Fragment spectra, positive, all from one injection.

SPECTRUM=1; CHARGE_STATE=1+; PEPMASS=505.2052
257.1514 148 C15H22NaO2+
271.0422 25 C9H12NaO8+
419.2041 184 C21H32NaO7+ loss of C3H2O3
443.2029 64
461.2150 521 C23H34NaO8+ loss of CO2
505.2049 999 precursor
$$$$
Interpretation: Likely formula C24H34O10 ([M+Na]+, ion C24H34NaO10+). Likely class: Prenol lipids. (p = 0.97). Retention 6.1 min.

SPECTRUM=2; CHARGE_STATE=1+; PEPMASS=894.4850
84.0451 69 C4H6NO+
126.0552 690 C6H8NO2+
138.0550 201 C7H8NO2+
168.0657 267 C8H10NO3+
186.0763 255 C8H12NO4+
272.0766 92 C11H14NO7+
290.0872 999 C11H16NO8+
308.0974 84 C11H18NO9+
409.3468 68 C29H45O+
437.3420 106 C30H45O2+
$$$$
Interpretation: The ion is C46H72NO16+. Likely class: Prenol lipids. (p = 0.93). Retention 5.8 min.

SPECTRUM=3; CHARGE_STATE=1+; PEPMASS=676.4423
84.0449 60
95.0862 44
126.0552 500 C6H8NO2+
138.0552 104 C7H8NO2+
168.0656 96 C8H10NO3+
186.0765 106 C8H12NO4+
204.0869 999 C8H14NO5+
205.1957 40 C15H25+
222.0973 101 C8H16NO6+
409.3464 71 C29H45O+
$$$$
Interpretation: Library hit: 3-[(2-Acetamido-2-deoxyhexopyranosyl)oxy]-16-hydroxyolean-12-en-28-oic acid; C38H61NO9; [M+H]+; CC(O)=NC1C(OC2CCC3(C)C(CCC4(C)C3CC=C3C5CC(C)(C)CCC5(C(=O)O)C(O)CC34C)C2(C)C)OC(CO)C(O)C1O. Isomers are not excluded. Retention 5.7 min.

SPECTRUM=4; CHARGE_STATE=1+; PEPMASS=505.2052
120.8708 39
245.0641 74 C8H14NaO7+
257.1516 66 C15H22NaO2+
289.0523 107 C9H14NaO9+
376.8926 39
419.2043 107 C21H32NaO7+ loss of C3H2O3
461.2146 366 C23H34NaO8+ loss of CO2
505.2056 999 precursor
$$$$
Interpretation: Likely formula C24H34O10 ([M+Na]+, ion C24H34NaO10+). (p = 0.98). Retention 6.1 min.

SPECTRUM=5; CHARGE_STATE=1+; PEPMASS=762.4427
84.0451 74 C4H6NO+
95.0861 68 C7H11+
126.0553 684 C6H8NO2+
138.0551 153 C7H8NO2+
168.0658 236 C8H10NO3+
186.0764 170 C8H12NO4+
272.0767 96 C11H14NO7+
290.0873 999 C11H16NO8+
308.0979 67 C11H18NO9+
409.3468 109 C29H45O+
$$$$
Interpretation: Likely formula C41H63NO12 ([M+H]+, ion C41H64NO12+). (p = 0.90). Retention 5.8 min.

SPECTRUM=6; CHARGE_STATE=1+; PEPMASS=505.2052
257.1515 97 C15H22NaO2+
271.0424 23 C9H12NaO8+
289.0538 10
401.1931 18
419.2045 140 C21H32NaO7+ loss of C3H2O3
443.2032 20 C23H32NaO7+ loss of CH2O3
461.2150 448 C23H34NaO8+ loss of CO2
505.2050 999 precursor
$$$$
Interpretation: Likely formula C24H34O10 ([M+Na]+, ion C24H34NaO10+). (p = 0.97). Retention 5.8 min.

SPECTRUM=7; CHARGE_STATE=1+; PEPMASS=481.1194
69.0343 209 C4H5O+
81.0342 277 C5H5O+
85.0291 428 C4H5O2+
97.0290 182 C5H5O2+
109.0288 700 C6H5O2+
111.0443 190 C6H7O2+
127.0393 999 C6H7O3+
213.0395 266 C9H9O6+
231.0506 232 C9H11O7+
319.1523 198
$$$$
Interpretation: Ion formula probably C18H25O15+. (p = 0.78). Retention 6.0 min.

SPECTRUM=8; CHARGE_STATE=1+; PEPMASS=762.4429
84.0451 79 C4H6NO+
95.0861 74 C7H11+
126.0552 670 C6H8NO2+
138.0552 129 C7H8NO2+
168.0657 270 C8H10NO3+
186.0763 116 C8H12NO4+
272.0768 143 C11H14NO7+
290.0873 999 C11H16NO8+
308.0979 90 C11H18NO9+
409.3468 102 C29H45O+
$$$$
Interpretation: Likely formula C41H63NO12 ([M+H]+, ion C41H64NO12+). (p = 0.90). Retention 5.8 min.

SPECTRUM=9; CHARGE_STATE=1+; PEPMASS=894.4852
84.0450 86 C4H6NO+
126.0552 620 C6H8NO2+
138.0552 198 C7H8NO2+
168.0658 258 C8H10NO3+
186.0763 230 C8H12NO4+
272.0762 68 C11H14NO7+
290.0872 999 C11H16NO8+
308.0980 95 C11H18NO9+
409.3468 82 C29H45O+
437.3417 110 C30H45O2+
$$$$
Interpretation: The ion is C46H72NO16+. (p = 0.93). Retention 5.7 min.

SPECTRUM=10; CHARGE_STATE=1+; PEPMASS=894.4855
84.0451 63 C4H6NO+
126.0552 577 C6H8NO2+
138.0551 112 C7H8NO2+
168.0657 244 C8H10NO3+
186.0763 101 C8H12NO4+
272.0766 135 C11H14NO7+
290.0873 999 C11H16NO8+
308.0981 96 C11H18NO9+
409.3470 87 C29H45O+
437.3410 117 C30H45O2+
$$$$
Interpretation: The ion is C46H72NO16+. (p = 0.93). Retention 5.8 min.

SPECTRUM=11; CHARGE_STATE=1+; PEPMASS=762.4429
95.0861 95 C7H11+
126.0552 588 C6H8NO2+
138.0552 270 C7H8NO2+
168.0657 428 C8H10NO3+
186.0763 98 C8H12NO4+
272.0768 159 C11H14NO7+
290.0873 999 C11H16NO8+
308.0980 199 C11H18NO9+
409.3470 116 C29H45O+
437.3429 73 C30H45O2+
$$$$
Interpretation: Likely formula C41H63NO12 ([M+H]+, ion C41H64NO12+). Likely class: Prenol lipids. (p = 0.90). Retention 5.7 min.

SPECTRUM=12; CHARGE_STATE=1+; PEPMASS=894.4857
126.0552 583 C6H8NO2+
138.0549 75 C7H8NO2+
168.0658 221 C8H10NO3+
186.0762 89 C8H12NO4+
191.1797 54 C14H23+
272.0767 177 C11H14NO7+
290.0872 999 C11H16NO8+
308.0975 66 C11H18NO9+
409.3464 67 C29H45O+
437.3422 98 C30H45O2+
$$$$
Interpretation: The ion is C46H72NO16+. (p = 0.93). Retention 5.8 min.

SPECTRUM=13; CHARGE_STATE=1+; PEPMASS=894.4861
84.0452 50 C4H6NO+
126.0552 480 C6H8NO2+
138.0552 267 C7H8NO2+
168.0656 319 C8H10NO3+
186.0763 215 C8H12NO4+
272.0765 68 C11H14NO7+
290.0875 999 C11H16NO8+
308.0986 109 C11H18NO9+
409.3483 48 C29H45O+
437.3413 111 C30H45O2+
$$$$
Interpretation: The ion is C46H72NO16+. (p = 0.93). Retention 5.9 min.

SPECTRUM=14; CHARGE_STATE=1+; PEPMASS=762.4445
84.0450 88 C4H6NO+
95.0861 67 C7H11+
126.0552 694 C6H8NO2+
138.0551 311 C7H8NO2+
144.0656 65 C6H10NO3+
168.0657 248 C8H10NO3+
186.0763 347 C8H12NO4+
290.0872 999 C11H16NO8+
409.3474 103 C29H45O+
437.3416 60 C30H45O2+
$$$$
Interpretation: Likely formula C41H63NO12 ([M+H]+, ion C41H64NO12+). Likely class: Prenol lipids. (p = 0.89). Retention 5.9 min.

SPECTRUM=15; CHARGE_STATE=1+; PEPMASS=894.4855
84.0451 71 C4H6NO+
126.0553 597 C6H8NO2+
138.0551 150 C7H8NO2+
168.0658 241 C8H10NO3+
186.0768 111 C8H12NO4+
272.0769 132 C11H14NO7+
290.0873 999 C11H16NO8+
308.0982 82 C11H18NO9+
409.3460 61 C29H45O+
437.3418 118 C30H45O2+
$$$$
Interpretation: The ion is C46H72NO16+. Likely class: Prenol lipids. (p = 0.93). Retention 5.8 min.

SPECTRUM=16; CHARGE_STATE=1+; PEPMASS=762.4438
84.0450 77 C4H6NO+
95.0860 113 C7H11+
126.0552 706 C6H8NO2+
138.0551 420 C7H8NO2+
168.0657 418 C8H10NO3+
186.0762 282 C8H12NO4+
290.0872 999 C11H16NO8+
308.0975 169 C11H18NO9+
409.3463 132 C29H45O+
437.3428 70 C30H45O2+
$$$$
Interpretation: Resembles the [M+H]+ spectrum of 3-[(2-Acetamido-2-deoxyhexopyranosyl)oxy]-16-hydroxyolean-12-en-28-oic acid (CC(O)=NC1C(OC2CCC3(C)C(CCC4(C)C3CC=C3C5CC(C)(C)CCC5(C(=O)O)C(O)CC34C)C2(C)C)OC(CO)C(O)C1O, m/z 676.4419); the precursor differs by +C3H2O3. Formula C41H63NO12, [M+H]+. The formula is firmer than the structure. Retention 5.9 min.

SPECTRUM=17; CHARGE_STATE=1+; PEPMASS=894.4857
126.0552 556 C6H8NO2+
138.0551 199 C7H8NO2+
168.0657 372 C8H10NO3+
186.0763 67 C8H12NO4+
191.1795 62 C14H23+
272.0765 165 C11H14NO7+
290.0872 999 C11H16NO8+
308.0979 165 C11H18NO9+
409.3474 79 C29H45O+
437.3418 127 C30H45O2+
$$$$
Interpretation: The ion is C46H72NO16+. Likely class: Prenol lipids. (p = 0.93). Retention 5.7 min.

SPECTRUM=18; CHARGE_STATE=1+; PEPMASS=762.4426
84.0451 90 C4H6NO+
95.0860 76 C7H11+
126.0553 724 C6H8NO2+
138.0552 202 C7H8NO2+
168.0657 252 C8H10NO3+
186.0763 249 C8H12NO4+
205.1953 69 C15H25+
272.0766 81 C11H14NO7+
290.0873 999 C11H16NO8+
409.3472 103 C29H45O+
$$$$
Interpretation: Likely formula C41H63NO12 ([M+H]+, ion C41H64NO12+). Likely class: Prenol lipids. (p = 0.90). Retention 5.8 min.

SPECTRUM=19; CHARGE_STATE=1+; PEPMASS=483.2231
85.0290 187 C4H5O2+
119.0859 256 C9H11+
127.0393 260 C6H7O3+
133.1014 125 C10H13+
175.1483 258 C13H19+
179.1068 416 C11H15O2+
189.1640 174 C14H21+
207.1746 150 C14H23O+
217.1589 420 C15H21O+
235.1694 999 C15H23O2+
$$$$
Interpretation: The ion is C24H35O10+. (p = 0.95). Retention 6.1 min.

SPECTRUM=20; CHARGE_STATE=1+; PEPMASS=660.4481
126.0552 451 C6H8NO2+
138.0551 133 C7H8NO2+
168.0656 98 C8H10NO3+
186.0763 95 C8H12NO4+
191.1794 64 C14H23+
203.1800 61 C15H23+
204.0869 999 C8H14NO5+
205.1951 108 C15H25+
222.0979 82 C8H16NO6+
439.3572 79 C30H47O2+
$$$$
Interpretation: Likely formula C38H61NO8 ([M+H]+, ion C38H62NO8+). (p = 0.90). Retention 6.1 min.
Possible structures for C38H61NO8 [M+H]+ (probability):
- Aridanin, CC(=O)NC1C(OC2CCC3(C)C(CCC4(C)C3CC=C3C5CC(C)(C)CCC5(C(=O)O)CCC34C)C2(C)C)OC(CO)C(O)C1O, p=0.18
- CC(=O)NC1C(OC2CCC3(C)C(CCC4(C)C3CC=C3C5C(C)C(C)CCC5(C(=O)O)CCC34C)C2(C)C)OC(CO)C(O)C1O, p=0.15
- none of these, p=0.67

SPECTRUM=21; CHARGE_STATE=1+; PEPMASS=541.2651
85.0289 97 C4H5O2+
119.0860 159 C9H11+
127.0392 196 C6H7O3+
133.1014 89 C10H13+
145.0497 81 C6H9O4+
175.1488 177 C13H19+
179.1067 290 C11H15O2+
189.1638 248 C14H21+
217.1588 701 C15H21O+
235.1696 999 C15H23O2+
$$$$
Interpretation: The ion is C27H41O11+. (p = 1.00). Retention 6.0 min.

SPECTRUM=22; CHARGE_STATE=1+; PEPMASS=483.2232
85.0290 127 C4H5O2+
109.0288 92 C6H5O2+
119.0858 178 C9H11+
127.0392 188 C6H7O3+
133.1014 98 C10H13+
175.1483 193 C13H19+
179.1068 354 C11H15O2+
189.1639 322 C14H21+
217.1588 806 C15H21O+
235.1694 999 C15H23O2+
$$$$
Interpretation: The ion is C24H35O10+. (p = 0.95). Retention 6.1 min.

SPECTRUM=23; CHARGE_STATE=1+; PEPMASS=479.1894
231.1371 29
245.0635 75 C8H14NaO7+
271.0428 20
289.0532 999 C9H14NaO9+
435.1999 146 C21H32NaO8+ loss of CO2
479.1894 887 precursor
$$$$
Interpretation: Likely formula C22H32O10 ([M+Na]+, ion C22H32NaO10+). (p = 0.99). Retention 5.7 min.
Possible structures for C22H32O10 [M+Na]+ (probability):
- CC1=CC(=O)CC(C)(C)C1C=CC(C)OC1OC(COC(=O)CC(=O)O)C(O)C(O)C1O (in silico), p=0.16
- CC(=O)C=CC1C(C)=CC(OC2OC(COC(=O)CC(=O)O)C(O)C(O)C2O)CC1(C)C (in silico), p=0.03
- none of these, p=0.81

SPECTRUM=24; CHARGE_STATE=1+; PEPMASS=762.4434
84.0451 80 C4H6NO+
95.0861 84 C7H11+
126.0552 712 C6H8NO2+
138.0551 327 C7H8NO2+
168.0658 273 C8H10NO3+
186.0763 300 C8H12NO4+
205.1949 65 C15H25+
290.0873 999 C11H16NO8+
308.0981 67 C11H18NO9+
409.3464 117 C29H45O+
$$$$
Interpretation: Likely formula C41H63NO12 ([M+H]+, ion C41H64NO12+). (p = 0.89). Retention 5.9 min.

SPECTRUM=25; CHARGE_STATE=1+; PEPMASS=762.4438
84.0451 70 C4H6NO+
95.0862 81 C7H11+
126.0553 679 C6H8NO2+
138.0552 335 C7H8NO2+
168.0658 360 C8H10NO3+
186.0763 267 C8H12NO4+
272.0767 69 C11H14NO7+
290.0873 999 C11H16NO8+
308.0977 136 C11H18NO9+
409.3458 120 C29H45O+
$$$$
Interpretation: Likely formula C41H63NO12 ([M+H]+, ion C41H64NO12+). (p = 0.90). Retention 5.9 min.

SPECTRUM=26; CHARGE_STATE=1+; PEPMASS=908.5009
84.0452 63 C4H6NO+
126.0552 430 C6H8NO2+
129.0549 51 C6H9O3+
138.0551 217 C7H8NO2+
168.0658 209 C8H10NO3+
186.0764 208 C8H12NO4+
272.0766 61 C11H14NO7+
290.0873 999 C11H16NO8+
308.0982 96 C11H18NO9+
409.3482 62 C29H45O+
$$$$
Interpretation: The ion is C47H74NO16+. Likely class: Prenol lipids. (p = 0.94). Retention 5.8 min.

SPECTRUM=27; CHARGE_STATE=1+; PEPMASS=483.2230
85.0291 217 C4H5O2+
119.0859 258 C9H11+
127.0393 268 C6H7O3+
133.1014 150 C10H13+
175.1483 276 C13H19+
179.1068 435 C11H15O2+
189.1640 152 C14H21+
207.1746 166 C14H23O+
217.1589 382 C15H21O+
235.1694 999 C15H23O2+
$$$$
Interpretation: The ion is C24H35O10+. (p = 0.95). Retention 6.0 min.

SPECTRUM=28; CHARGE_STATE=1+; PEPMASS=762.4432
95.0862 84 C7H11+
126.0553 665 C6H8NO2+
138.0552 238 C7H8NO2+
168.0658 332 C8H10NO3+
186.0764 217 C8H12NO4+
272.0765 101 C11H14NO7+
290.0873 999 C11H16NO8+
308.0977 100 C11H18NO9+
409.3470 110 C29H45O+
437.3441 66
$$$$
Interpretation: Likely formula C41H63NO12 ([M+H]+, ion C41H64NO12+). Likely class: Prenol lipids. (p = 0.90). Retention 5.8 min.

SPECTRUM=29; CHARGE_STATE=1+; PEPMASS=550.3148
60.0816 27
86.0970 71 C5H12N+
104.1075 778 C5H14NO+
145.1126 25
184.0736 999 C5H15NO4P+
207.0993 26
452.2397 46 C20H39NO8P+ loss of C6H10O
452.4571 27
532.3051 118 C26H47NO8P+ loss of H2O
550.3154 170 precursor
$$$$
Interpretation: The ion is C26H49NO9P+. (p = 0.93). Retention 6.0 min.

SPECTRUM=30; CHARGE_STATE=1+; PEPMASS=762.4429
84.0450 72 C4H6NO+
95.0861 89 C7H11+
126.0552 670 C6H8NO2+
138.0551 206 C7H8NO2+
168.0657 320 C8H10NO3+
186.0763 134 C8H12NO4+
272.0768 113 C11H14NO7+
290.0872 999 C11H16NO8+
308.0977 125 C11H18NO9+
409.3467 128 C29H45O+
$$$$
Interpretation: Likely formula C41H63NO12 ([M+H]+, ion C41H64NO12+). (p = 0.90). Retention 5.7 min.

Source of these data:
Organism or sample type: Mucuna pruriens
Acquired on: Orbitrap Fusion
Material: leaf
Setting: botanical garden, adult live plants
Study: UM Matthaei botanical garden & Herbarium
